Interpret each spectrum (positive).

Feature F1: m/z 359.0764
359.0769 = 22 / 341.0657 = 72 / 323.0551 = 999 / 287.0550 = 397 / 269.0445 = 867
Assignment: Composition C18H15O8+; not identified further. Estimated probability 1.00. Eluted at 3.9 min.

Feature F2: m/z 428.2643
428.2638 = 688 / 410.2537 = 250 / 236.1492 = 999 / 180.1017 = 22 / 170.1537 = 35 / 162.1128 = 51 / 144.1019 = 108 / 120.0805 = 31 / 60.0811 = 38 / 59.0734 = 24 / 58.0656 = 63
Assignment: Ion formula probably C22H38NO7+. Estimated probability 0.58. Eluted at 3.7 min.

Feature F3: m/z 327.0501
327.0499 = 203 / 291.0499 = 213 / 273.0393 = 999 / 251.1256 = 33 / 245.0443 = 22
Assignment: Composition C17H11O7+; not identified further. Another ion of the same compound would help confirm this. Estimated probability 0.94. Eluted at 4.0 min.

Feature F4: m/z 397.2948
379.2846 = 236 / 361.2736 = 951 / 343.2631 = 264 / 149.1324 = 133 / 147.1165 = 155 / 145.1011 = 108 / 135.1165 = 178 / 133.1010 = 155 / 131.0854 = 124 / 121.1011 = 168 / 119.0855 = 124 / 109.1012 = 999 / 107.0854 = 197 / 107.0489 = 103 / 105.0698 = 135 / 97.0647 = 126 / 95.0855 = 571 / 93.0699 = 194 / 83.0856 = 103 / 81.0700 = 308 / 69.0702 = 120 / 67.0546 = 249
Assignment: Level 3: related to the [M+H]+ ion of PGE1 alcohol, CCCCCC(O)C=CC1C(O)CC(=O)C1CCCCCCCO, with +C3H4O (+56.0262 Da). Ion C23H41O5+, neutral C23H40O5. Treat the relationship as a lead only. Eluted at 4.1 min.

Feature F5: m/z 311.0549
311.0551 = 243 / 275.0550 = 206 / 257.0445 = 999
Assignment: Ion formula probably C17H11O6+. Estimated probability 0.51. Eluted at 3.9 min.

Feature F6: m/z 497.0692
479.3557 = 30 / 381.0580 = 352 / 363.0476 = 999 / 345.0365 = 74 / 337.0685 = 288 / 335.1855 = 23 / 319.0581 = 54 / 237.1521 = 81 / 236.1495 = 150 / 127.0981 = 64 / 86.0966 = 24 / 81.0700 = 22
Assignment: C22H18NaO12+; most likely C22H18O12 as [M+Na]+. No structure assigned. Estimated probability 0.98. Eluted at 4.1 min.
Chance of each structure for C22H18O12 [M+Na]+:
  Cc1cc(O)c(CO)c2c1C(=O)Oc1c(COC(=O)C=CC(=O)O)c(O)c(C(=O)O)c(C)c1O2: 10%
  none of these: 90%

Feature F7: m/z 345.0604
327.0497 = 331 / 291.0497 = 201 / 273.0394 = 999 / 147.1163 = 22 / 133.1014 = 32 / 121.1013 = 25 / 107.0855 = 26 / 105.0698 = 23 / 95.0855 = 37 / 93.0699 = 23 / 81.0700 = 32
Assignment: Composition C17H13O8+; not identified further. Estimated probability 0.99. Eluted at 4.0 min.

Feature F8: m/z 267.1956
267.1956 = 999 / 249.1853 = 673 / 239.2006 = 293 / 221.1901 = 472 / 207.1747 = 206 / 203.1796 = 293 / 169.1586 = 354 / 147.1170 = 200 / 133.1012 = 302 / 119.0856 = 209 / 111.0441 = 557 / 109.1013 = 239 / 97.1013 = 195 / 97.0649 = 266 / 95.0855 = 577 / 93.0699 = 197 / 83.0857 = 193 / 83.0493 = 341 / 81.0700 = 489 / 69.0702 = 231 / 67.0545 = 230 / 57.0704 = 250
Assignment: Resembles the [M+H-2H2O]+ spectrum of bempedoic acid (CC(C)(CCCCCC(O)CCCCCC(C)(C)C(=O)O)C(=O)O, m/z 309.2424); the precursor differs by -C3H6. Ion formula C16H27O3+. The link is tentative. Eluted at 3.9 min.

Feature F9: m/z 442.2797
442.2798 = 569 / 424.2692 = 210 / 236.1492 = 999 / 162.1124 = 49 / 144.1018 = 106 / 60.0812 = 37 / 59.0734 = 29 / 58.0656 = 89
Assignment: Ion formula probably C23H40NO7+. Estimated probability 0.55. Eluted at 4.0 min.

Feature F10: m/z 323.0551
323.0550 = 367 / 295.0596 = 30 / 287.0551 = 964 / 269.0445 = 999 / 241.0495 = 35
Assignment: Composition C18H11O6+; not identified further. Estimated probability 0.98. Eluted at 3.9 min.

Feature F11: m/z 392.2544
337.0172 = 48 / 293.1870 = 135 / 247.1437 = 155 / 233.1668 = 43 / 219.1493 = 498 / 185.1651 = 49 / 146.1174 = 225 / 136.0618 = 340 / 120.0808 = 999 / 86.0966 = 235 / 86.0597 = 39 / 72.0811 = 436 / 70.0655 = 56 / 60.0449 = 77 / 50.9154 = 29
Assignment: C21H34N3O4+; most likely C21H33N3O4 as [M+H]+. No structure assigned. Class: Polypeptides. Estimated probability 0.95. Eluted at 3.8 min.

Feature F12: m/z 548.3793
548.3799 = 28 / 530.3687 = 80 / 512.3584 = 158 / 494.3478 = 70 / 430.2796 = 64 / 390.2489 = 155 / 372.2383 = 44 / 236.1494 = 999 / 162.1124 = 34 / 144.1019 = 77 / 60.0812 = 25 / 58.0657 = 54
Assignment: C28H54NO9+; most likely C28H53NO9 as [M+H]+. No structure assigned. Estimated probability 0.96. Eluted at 3.9 min.

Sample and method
Source given for the study: environmental samples
Mass spectrometer: Q Exactive
Preparation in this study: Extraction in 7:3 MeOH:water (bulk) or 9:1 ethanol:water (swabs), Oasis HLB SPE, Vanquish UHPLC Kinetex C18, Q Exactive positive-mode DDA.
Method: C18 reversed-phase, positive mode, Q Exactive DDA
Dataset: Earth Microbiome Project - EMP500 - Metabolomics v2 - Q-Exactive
